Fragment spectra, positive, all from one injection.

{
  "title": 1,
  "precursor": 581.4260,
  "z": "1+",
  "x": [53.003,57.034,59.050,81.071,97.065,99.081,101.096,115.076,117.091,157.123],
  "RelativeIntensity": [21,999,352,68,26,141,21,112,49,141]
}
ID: The ion is C30H61O10+. Confidence 0.96. It comes off at 300 s.
Peaks: 57.034 = C3H5O+; 59.050 = C3H7O+; 81.071 = C6H9+; 99.081 = C6H11O+; 115.076 = C6H11O2+; 117.091 = C6H13O2+; 157.123 = C9H17O2+

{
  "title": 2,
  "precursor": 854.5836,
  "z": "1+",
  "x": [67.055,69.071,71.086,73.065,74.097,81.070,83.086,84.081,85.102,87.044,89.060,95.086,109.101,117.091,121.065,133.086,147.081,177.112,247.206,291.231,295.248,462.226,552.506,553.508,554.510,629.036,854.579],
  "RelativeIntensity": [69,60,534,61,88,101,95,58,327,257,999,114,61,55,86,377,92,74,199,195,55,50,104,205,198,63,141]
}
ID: The ion is C43H84NO15+. Confidence 0.93. It comes off at 309 s.
Peaks: 67.055 = C5H7+; 69.071 = C5H9+; 71.086 = C5H11+; 73.065 = C4H9O+; 81.070 = C6H9+; 83.086 = C6H11+; 85.102 = C6H13+; 87.044 = C4H7O2+; 89.060 = C4H9O2+; 95.086 = C7H11+; 109.101 = C8H13+; 117.091 = C6H13O2+; 121.065 = C8H9O+; 133.086 = C6H13O3+; 147.081 = C10H11O+; 177.112 = C8H17O4+; 247.206 = C17H27O+; 854.579 = C43H84NO15+ (precursor)

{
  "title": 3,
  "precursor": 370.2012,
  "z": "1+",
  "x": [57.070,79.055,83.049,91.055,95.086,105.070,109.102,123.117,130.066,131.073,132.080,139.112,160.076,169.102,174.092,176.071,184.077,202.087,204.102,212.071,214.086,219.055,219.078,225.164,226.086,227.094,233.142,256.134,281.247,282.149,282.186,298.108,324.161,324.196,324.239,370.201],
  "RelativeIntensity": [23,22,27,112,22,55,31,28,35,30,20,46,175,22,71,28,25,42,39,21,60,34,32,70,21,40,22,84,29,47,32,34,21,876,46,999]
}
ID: The ion is C22H28NO4+. Confidence 1.00. It comes off at 306 s.
Peaks: 91.055 = C7H7+; 105.070 = C8H9+; 130.066 = C9H8N+; 139.112 = C9H15O+; 160.076 = C10H10NO+; 174.092 = C11H12NO+; 202.087 = C12H12NO2+; 204.102 = C12H14NO2+; 225.164 = C17H21+; 256.134 = C16H18NO2+; 282.149 = C18H20NO2+; 324.196 = C21H26NO2+; 370.201 = C22H28NO4+ (precursor)

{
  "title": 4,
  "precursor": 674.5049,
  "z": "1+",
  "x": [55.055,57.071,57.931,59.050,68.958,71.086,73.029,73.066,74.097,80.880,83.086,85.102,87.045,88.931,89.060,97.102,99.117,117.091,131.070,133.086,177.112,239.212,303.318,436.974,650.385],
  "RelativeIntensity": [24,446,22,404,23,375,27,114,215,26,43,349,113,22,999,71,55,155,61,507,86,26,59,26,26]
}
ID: The ion is C33H72NO12+. Likely class: Organooxygen compounds. Confidence 0.98. It comes off at 301 s.
Peaks: 57.071 = C4H9+; 59.050 = C3H7O+; 71.086 = C5H11+; 73.066 = C4H9O+; 83.086 = C6H11+; 85.102 = C6H13+; 87.045 = C4H7O2+; 89.060 = C4H9O2+; 97.102 = C7H13+; 99.117 = C7H15+; 117.091 = C6H13O2+; 131.070 = C6H11O3+; 133.086 = C6H13O3+; 177.112 = C8H17O4+

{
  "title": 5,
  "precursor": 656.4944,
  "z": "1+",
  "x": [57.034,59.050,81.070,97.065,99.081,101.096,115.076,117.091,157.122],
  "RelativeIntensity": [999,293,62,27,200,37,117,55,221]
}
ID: Ion C33H70NO11+, likely [M+NH4]+ of C33H66O11; structure open. Confidence 0.96. It comes off at 307 s.
Peaks: 57.034 = C3H5O+; 59.050 = C3H7O+; 81.070 = C6H9+; 99.081 = C6H11O+; 115.076 = C6H11O2+; 117.091 = C6H13O2+; 157.122 = C9H17O2+
Structure candidates for C33H66O11 [M+NH4]+, most likely first: C=CCOCC(C)OCC(C)OCC(C)OCC(C)OCC(C)OCC(C)OCC(C)OCC(C)OCC(C)OCC(C)O (in silico), p=0.10; C=CCOC(C)COC(C)COC(C)COC(C)COC(C)COC(C)COC(C)COC(C)COC(C)COC(C)CO (in silico), p=0.08; CCC(C)(C)C(=O)OCC(C)OCC(C)OCC(C)OCC(C)OCC(C)OCC(C)OCC(C)OCC(C)OCC(C)O, p=0.03; C=CCOCCCOCCCOCCCOCCCOCCCOCCCOCCCOCCCOCCCOCC(C)O, p=0.03; not listed, p=0.76

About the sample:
Study organism: Staphylococcus
MS platform: Q Exactive HF
Preparation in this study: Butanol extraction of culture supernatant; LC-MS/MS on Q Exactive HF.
Dataset: Staphylococcus epidermidis antimicrobial peptides and heterologous BGC knockout
Accession: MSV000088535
